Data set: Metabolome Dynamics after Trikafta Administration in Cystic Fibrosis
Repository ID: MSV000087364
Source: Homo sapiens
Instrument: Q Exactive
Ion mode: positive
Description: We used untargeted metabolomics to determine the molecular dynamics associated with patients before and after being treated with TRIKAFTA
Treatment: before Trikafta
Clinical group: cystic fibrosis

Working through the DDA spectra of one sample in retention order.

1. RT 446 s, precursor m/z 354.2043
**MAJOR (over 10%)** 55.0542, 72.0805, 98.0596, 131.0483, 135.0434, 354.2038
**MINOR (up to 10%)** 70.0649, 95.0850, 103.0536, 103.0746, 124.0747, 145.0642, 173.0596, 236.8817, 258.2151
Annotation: Ion formula C22H28NO3+; adduct and structure open. Class: Benzodioxoles. Confidence 1.00.
Peaks: 354.2038: C22H28NO3+ precursor; 173.0596: C11H9O2+; 145.0642: C10H9O+; 135.0434: C8H7O2+; 131.0483: C9H7O+; 124.0747: C7H10NO+; 103.0746: C5H11O2+; 103.0536: C8H7+; 98.0596: C5H8NO+; 95.0850: C7H11+; 72.0805: C4H10N+; 70.0649: C4H8N+; 55.0542: C4H7+

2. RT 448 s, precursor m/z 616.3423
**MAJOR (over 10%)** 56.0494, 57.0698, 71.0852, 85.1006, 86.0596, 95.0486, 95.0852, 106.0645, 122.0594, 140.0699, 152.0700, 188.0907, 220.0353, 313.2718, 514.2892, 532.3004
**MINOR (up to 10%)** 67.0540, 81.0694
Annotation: C27H55NO12P+; most likely C27H54NO12P as [M+H]+. No structure assigned. Class: Glycerophospholipids. Confidence 0.94.
Peaks: 532.3004: C26H47NO8P+ (CH8O4 lost); 514.2892: C26H45NO7P+; 313.2718: C19H37O3+; 220.0353: C7H11NO5P+; 188.0907: C8H14NO4+; 152.0700: C8H10NO2+; 140.0699: C7H10NO2+; 122.0594: C7H8NO+; 106.0645: C7H8N+; 95.0852: C7H11+; 95.0486: C6H7O+; 86.0596: C4H8NO+; 85.1006: C6H13+; 81.0694: C6H9+; 71.0852: C5H11+; 67.0540: C5H7+; 57.0698: C4H9+; 56.0494: C3H6N+
Ranked candidates for C27H54NO12P [M+H]+: CCCCCCCCCCCCCCCC(=O)OCC(O)COP(=O)(O)OCCNCC1(O)OCC(O)C(O)C1O, p=0.24; CCCCCCCCCCCCCCCC(=O)OC(CO)COP(=O)(O)OCCNCC1(O)OCC(O)C(O)C1O, p=0.09; something else, p=0.67

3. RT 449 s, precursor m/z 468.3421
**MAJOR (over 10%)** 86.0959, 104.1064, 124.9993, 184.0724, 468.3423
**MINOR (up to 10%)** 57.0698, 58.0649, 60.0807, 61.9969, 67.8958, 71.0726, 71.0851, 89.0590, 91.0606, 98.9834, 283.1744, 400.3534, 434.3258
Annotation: Ion formula C23H51NO6P+; adduct and structure open. Possibly formed in the source. Confidence 1.00.
Peaks: 468.3423: C23H51NO6P+ precursor; 184.0724: C5H15NO4P+; 124.9993: C2H6O4P+; 104.1064: C5H14NO+; 86.0959: C5H12N+; 60.0807: C3H10N+

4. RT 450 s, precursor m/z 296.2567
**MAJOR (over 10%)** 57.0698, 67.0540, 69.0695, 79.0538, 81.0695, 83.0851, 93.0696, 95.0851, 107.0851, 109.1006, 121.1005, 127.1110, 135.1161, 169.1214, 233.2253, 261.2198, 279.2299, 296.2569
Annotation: Ion formula C18H34NO2+; adduct and structure open. Confidence 0.99.
Peaks: 296.2569: C18H34NO2+ precursor; 279.2299: C18H31O2+ (NH3 lost); 261.2198: C18H29O+ (H2O + NH3 lost); 233.2253: C17H29+ (CH5NO2 lost); 169.1214: C10H17O2+; 135.1161: C10H15+; 127.1110: C8H15O+; 121.1005: C9H13+; 109.1006: C8H13+; 107.0851: C8H11+; 95.0851: C7H11+; 93.0696: C7H9+; 83.0851: C6H11+; 81.0695: C6H9+; 79.0538: C6H7+; 69.0695: C5H9+; 67.0540: C5H7+; 57.0698: C4H9+

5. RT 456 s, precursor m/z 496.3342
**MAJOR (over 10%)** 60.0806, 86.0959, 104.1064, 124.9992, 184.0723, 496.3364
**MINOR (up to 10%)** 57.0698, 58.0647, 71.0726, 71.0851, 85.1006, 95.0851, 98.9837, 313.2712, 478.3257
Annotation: Ion formula C24H51NO7P+; adduct and structure open. Confidence 1.00.
Peaks: 496.3364: C24H51NO7P+ precursor; 478.3257: C24H49NO6P+ (H2O lost); 184.0723: C5H15NO4P+; 124.9992: C2H6O4P+; 104.1064: C5H14NO+; 86.0959: C5H12N+; 60.0806: C3H10N+

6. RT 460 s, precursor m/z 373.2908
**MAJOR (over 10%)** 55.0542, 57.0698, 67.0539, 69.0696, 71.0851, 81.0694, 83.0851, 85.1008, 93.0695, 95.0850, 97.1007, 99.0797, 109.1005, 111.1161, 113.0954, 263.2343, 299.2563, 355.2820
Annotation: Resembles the [M+H]+ spectrum of MG 14:0 (m/z 303.2530); the precursor differs by +C4H6O. Ion C21H41O5+, neutral C21H40O5. The link is tentative.
Peaks: 355.2820: C21H39O4+ (H2O lost); 299.2563: C18H35O3+ (C3H6O2 lost); 263.2343: C18H31O+; 111.1161: C8H15+; 109.1005: C8H13+; 97.1007: C7H13+; 95.0850: C7H11+; 85.1008: C6H13+; 83.0851: C6H11+; 81.0694: C6H9+; 71.0851: C5H11+; 69.0696: C5H9+; 67.0539: C5H7+; 57.0698: C4H9+; 55.0542: C4H7+

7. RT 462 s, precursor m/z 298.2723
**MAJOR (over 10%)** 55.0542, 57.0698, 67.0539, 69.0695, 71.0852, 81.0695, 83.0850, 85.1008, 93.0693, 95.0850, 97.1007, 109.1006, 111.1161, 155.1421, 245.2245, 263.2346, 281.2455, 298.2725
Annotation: Ion formula C18H36NO2+; adduct and structure open. Confidence 1.00.
Peaks: 298.2725: C18H36NO2+ precursor; 281.2455: C18H33O2+ (NH3 lost); 263.2346: C18H31O+ (H2O + NH3 lost); 245.2245: C18H29+ (2 H2O + NH3 lost); 155.1421: C10H19O+; 111.1161: C8H15+; 109.1006: C8H13+; 97.1007: C7H13+; 95.0850: C7H11+; 93.0693: C7H9+; 85.1008: C6H13+; 83.0850: C6H11+; 81.0695: C6H9+; 71.0852: C5H11+; 69.0695: C5H9+; 67.0539: C5H7+; 57.0698: C4H9+; 55.0542: C4H7+

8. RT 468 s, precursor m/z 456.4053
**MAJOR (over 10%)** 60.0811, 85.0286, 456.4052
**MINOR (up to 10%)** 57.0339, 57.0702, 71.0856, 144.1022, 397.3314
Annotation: Ion formula C27H54NO4+; adduct and structure open. Confidence 1.00.
Peaks: 456.4052: C27H54NO4+ precursor; 85.0286: C4H5O2+; 60.0811: C3H10N+

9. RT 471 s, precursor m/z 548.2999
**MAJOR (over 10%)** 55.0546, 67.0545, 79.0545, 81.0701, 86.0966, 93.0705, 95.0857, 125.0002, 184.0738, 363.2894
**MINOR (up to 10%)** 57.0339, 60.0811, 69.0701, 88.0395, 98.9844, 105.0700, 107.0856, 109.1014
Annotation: Lipid LPS 20:3 (C26H46NO9P, [M+H]+); chains and positions are not fixed. Confidence 0.91.
Peaks: 363.2894: C23H39O3+; 184.0738: C12H10NO+; 109.1014: C8H13+; 107.0856: C8H11+; 105.0700: C8H9+; 98.9844: H4O4P+; 95.0857: C7H11+; 88.0395: C3H6NO2+; 86.0966: C5H12N+; 81.0701: C6H9+; 79.0545: C6H7+; 69.0701: C5H9+; 67.0545: C5H7+; 60.0811: C3H10N+; 57.0339: C3H5O+; 55.0546: C4H7+

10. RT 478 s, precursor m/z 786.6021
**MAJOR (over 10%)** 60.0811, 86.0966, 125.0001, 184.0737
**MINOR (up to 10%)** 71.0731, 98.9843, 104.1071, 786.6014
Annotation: Ion formula C44H85NO8P+; adduct and structure open. Class: Glycerophospholipids. Confidence 1.00.
Peaks: 786.6014: C44H85NO8P+ precursor; 184.0737: C12H10NO+; 125.0001: C2H6O4P+; 98.9843: H4O4P+; 86.0966: C5H12N+; 60.0811: C3H10N+

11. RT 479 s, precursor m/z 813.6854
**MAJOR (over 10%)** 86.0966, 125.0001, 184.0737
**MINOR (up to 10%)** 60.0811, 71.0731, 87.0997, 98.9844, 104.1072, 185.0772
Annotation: Lipid SM 42:2;O2 (C47H93N2O6P, [M+H]+); chains and positions are not fixed. Confidence 1.00.
Peaks: 184.0737: C12H10NO+; 125.0001: C2H6O4P+; 86.0966: C5H12N+; 60.0811: C3H10N+

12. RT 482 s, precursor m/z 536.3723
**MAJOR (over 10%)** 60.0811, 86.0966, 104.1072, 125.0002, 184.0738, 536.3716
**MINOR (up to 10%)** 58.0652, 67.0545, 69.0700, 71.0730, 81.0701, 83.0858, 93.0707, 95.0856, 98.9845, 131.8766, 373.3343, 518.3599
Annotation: C27H55NO7P+; most likely C27H54NO7P as [M+H]+. No structure assigned. Confidence 0.99.
Peaks: 536.3716: C27H55NO7P+ precursor; 518.3599: C27H53NO6P+ (H2O lost); 184.0738: C12H10NO+; 104.1072: C5H14NO+; 98.9845: H4O4P+; 86.0966: C5H12N+; 69.0700: C5H9+; 60.0811: C3H10N+
Ranked candidates for C27H54NO7P [M+H]+: CCCCCCC1CC1CCCCCCCCCC(=O)OCC(O)COP(=O)([O-])OCC[N+](C)(C)C, p=0.13; something else, p=0.87
